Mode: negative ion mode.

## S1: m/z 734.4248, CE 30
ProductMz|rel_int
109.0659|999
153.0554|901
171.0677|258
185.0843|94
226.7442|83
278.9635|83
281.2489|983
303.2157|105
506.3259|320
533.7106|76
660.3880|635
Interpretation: The ion is C36H65NO12P-. Class: Glycerophospholipids. Estimated probability 0.97. Retention time: 191 s.
Assigned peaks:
  109.0659: C7H9O-
  153.0554: C8H9O3-
  281.2489: C18H33O2-
  506.3259: C25H49NO7P-
  660.3880: C33H59NO10P-

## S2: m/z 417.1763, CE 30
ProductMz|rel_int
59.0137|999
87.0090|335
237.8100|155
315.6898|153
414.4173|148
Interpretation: The ion is C19H29O10-. Estimated probability 0.92. Retention time: 192 s.
Assigned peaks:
  59.0137: C2H3O2-
  87.0090: C3H3O3-

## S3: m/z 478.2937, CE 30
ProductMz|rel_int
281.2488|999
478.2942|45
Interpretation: Likely formula C23H46NO7P ([M-H]-, ion C23H45NO7P-). Class: Glycerophospholipids. Estimated probability 1.00. Retention time: 192 s.
Assigned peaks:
  281.2488: C18H33O2-
  478.2942: precursor

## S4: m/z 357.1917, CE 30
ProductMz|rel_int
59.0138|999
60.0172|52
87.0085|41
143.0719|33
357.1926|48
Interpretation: The ion is C18H29O7-. Estimated probability 0.99. Retention time: 193 s.
Assigned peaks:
  59.0138: C2H3O2-
  87.0085: C3H3O3-
  357.1926: precursor

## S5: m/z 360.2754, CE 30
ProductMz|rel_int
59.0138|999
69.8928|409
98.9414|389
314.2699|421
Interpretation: The ion is C19H38NO5-. Estimated probability 0.99. Retention time: 195 s.
Assigned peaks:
  59.0138: C2H3O2-
  314.2699: C18H36NO3-

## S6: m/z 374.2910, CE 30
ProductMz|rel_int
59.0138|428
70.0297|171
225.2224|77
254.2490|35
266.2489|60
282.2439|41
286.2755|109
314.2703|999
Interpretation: The ion is C20H40NO5-. Class: Carboxylic acids and derivatives. Estimated probability 1.00. Retention time: 195 s.
Assigned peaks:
  59.0138: C2H3O2-
  70.0297: C3H4NO-
  225.2224: C15H29O-
  266.2489: C17H32NO-
  282.2439: C17H32NO2-
  286.2755: C17H36NO2-
  314.2703: C18H36NO3-

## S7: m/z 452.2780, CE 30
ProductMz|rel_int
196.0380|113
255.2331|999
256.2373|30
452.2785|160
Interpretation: Lipid: LPE 16:0 (C21H44NO7P, [M-H]-). Retention time: 199 s.
Assigned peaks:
  196.0380: C5H11NO5P-
  255.2331: C16H31O2-
  452.2785: precursor

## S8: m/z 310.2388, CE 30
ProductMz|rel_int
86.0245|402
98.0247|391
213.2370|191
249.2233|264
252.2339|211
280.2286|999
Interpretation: Likely formula C18H33NO3 ([M-H]-, ion C18H32NO3-). Estimated probability 0.96. Retention time: 202 s.
Assigned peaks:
  86.0245: C3H4NO2-
  98.0247: C4H4NO2-
  249.2233: C17H29O-
  252.2339: C16H30NO-
  280.2286: C17H30NO2-
Chance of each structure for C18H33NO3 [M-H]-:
  CCCCCCCCCCCCC=CC1OC(=O)NC1CO (in silico) 0.08
  C14-homoserine lactone, CCCCCCCCCCCCCC(=O)NC1CCOC1=O 0.04
  not listed 0.88

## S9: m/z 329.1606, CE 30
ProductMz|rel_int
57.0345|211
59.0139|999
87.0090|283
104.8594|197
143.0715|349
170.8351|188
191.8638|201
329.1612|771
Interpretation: The ion is C16H25O7-. Estimated probability 0.93. Retention time: 202 s.
Assigned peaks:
  57.0345: C3H5O-
  59.0139: C2H3O2-
  87.0090: C3H3O3-
  143.0715: C7H11O3-
  329.1612: precursor

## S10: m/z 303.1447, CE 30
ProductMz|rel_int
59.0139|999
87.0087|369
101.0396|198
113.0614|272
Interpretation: The ion is C14H23O7-. Estimated probability 0.96. Retention time: 203 s.
Assigned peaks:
  59.0139: C2H3O2-
  87.0087: C3H3O3-
  101.0396: C8H5-
  113.0614: C6H9O2-

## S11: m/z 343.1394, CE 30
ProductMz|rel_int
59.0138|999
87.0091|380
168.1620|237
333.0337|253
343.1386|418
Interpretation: The ion is C16H23O8-. Estimated probability 0.90. Retention time: 203 s.
Assigned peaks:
  59.0138: C2H3O2-
  87.0091: C3H3O3-
  343.1386: precursor

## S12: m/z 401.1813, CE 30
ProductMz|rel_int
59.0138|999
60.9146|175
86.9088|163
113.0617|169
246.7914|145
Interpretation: The ion is C19H29O9-. Estimated probability 0.97. Retention time: 204 s.
Assigned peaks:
  59.0138: C2H3O2-
  113.0617: C6H9O2-

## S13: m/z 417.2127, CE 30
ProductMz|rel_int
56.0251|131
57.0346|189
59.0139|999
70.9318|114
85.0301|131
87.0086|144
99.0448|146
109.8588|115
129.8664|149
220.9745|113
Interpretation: The ion is C20H33O9-. Estimated probability 0.92. Retention time: 205 s.
Assigned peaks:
  57.0346: C3H5O-
  59.0139: C2H3O2-
  85.0301: C4H5O2-
  87.0086: C3H3O3-
  99.0448: C5H7O2-

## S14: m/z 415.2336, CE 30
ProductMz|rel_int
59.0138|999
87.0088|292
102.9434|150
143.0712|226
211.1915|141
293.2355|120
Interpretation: The ion is C21H35O8-. Estimated probability 0.98. Retention time: 207 s.
Assigned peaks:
  59.0138: C2H3O2-
  87.0088: C3H3O3-
  143.0712: C7H11O3-

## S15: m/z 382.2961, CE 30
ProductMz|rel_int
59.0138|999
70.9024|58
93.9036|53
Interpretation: The ion is C22H40NO4-. Estimated probability 0.98. Retention time: 207 s.
Assigned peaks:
  59.0138: C2H3O2-

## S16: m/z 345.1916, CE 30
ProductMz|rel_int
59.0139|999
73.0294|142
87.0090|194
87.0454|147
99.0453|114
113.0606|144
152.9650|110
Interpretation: The ion is C17H29O7-. Estimated probability 0.98. Retention time: 207 s.
Assigned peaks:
  59.0139: C2H3O2-
  73.0294: C3H5O2-
  87.0090: C3H3O3-
  87.0454: C4H7O2-
  99.0453: C5H7O2-
  113.0606: C6H9O2-

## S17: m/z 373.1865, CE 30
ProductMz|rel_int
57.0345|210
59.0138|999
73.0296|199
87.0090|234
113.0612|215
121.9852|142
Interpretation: The ion is C18H29O8-. Estimated probability 0.98. Retention time: 208 s.
Assigned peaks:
  57.0345: C3H5O-
  59.0138: C2H3O2-
  73.0296: C3H5O2-
  87.0090: C3H3O3-
  113.0612: C6H9O2-

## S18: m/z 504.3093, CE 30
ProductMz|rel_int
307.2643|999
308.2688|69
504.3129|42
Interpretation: Level 3: LPE 20:2 | C25H48NO7P | [M-H]-. Retention time: 208 s.
Assigned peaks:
  307.2643: C20H35O2-
  504.3129: precursor

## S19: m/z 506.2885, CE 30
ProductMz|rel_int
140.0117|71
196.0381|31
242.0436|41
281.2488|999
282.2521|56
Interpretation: Likely formula C24H46NO8P ([M-H]-, ion C24H45NO8P-). Class: Glycerophospholipids. Estimated probability 0.99. Retention time: 209 s.
Assigned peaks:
  140.0117: C2H7NO4P-
  242.0436: C6H13NO7P-
  281.2488: C18H33O2-
Chance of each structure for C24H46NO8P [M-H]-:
  CCCCCCCCC=CCCCCCCCC(=O)OCC(COP(=O)(O)OCCN)OC=O (in silico) 0.15
  CCCCCCCCC=CCCCCCCCC(=O)OC(COC=O)COP(=O)(O)OCCN (in silico) 0.08
  not listed 0.77

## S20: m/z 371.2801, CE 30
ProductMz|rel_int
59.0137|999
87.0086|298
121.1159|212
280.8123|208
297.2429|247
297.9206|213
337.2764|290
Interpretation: The ion is C21H39O5-. Estimated probability 0.92. Retention time: 210 s.
Assigned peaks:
  59.0137: C2H3O2-
  87.0086: C3H3O3-
  297.2429: C18H33O3-

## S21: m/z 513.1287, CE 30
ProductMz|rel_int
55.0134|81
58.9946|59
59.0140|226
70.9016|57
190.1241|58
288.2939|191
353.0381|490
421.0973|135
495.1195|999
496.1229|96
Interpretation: C19H20F3N8O4S- fits the precursor and fragments; [M-H]- of C19H21F3N8O4S. Structure not assigned. Retention time: 210 s.
Assigned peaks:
  58.9946: C2FO-
  59.0140: C2H3O2-
  353.0381: C11H7F2N8O2S-
  421.0973: C16H16FN7O4S-•
  495.1195: C19H18F3N8O3S-

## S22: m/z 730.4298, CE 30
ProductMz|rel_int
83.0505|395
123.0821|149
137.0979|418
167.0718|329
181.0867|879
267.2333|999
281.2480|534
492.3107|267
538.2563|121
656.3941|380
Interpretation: Tentative composition C37H65NO11P-. Estimated probability 0.64. Retention time: 212 s.
Assigned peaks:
  83.0505: C5H7O-
  123.0821: C8H11O-
  137.0979: C9H13O-
  167.0718: C9H11O3-
  181.0867: C10H13O3-
  267.2333: C17H31O2-
  281.2480: C18H33O2-
  492.3107: C24H47NO7P-
  538.2563: C24H43O11P-•
  656.3941: C34H59NO9P-

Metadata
Source: Caenorhabditis elegans
Instrument: Thermo Orbitrap ID-X Tribrid
Medium: NGM plates with OP50, 51 mM NaCl
Genotype: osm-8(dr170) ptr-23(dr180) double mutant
Time: day 1 adult
Method: negative mode lipidomics, C18
Material: whole worms (day 1 adults)
Sample metadata: chromatography: Reversed phase; Thermo Accucore Vanquish C18+ UHPLC (100 x 2.1mm, 1.5um)
Title: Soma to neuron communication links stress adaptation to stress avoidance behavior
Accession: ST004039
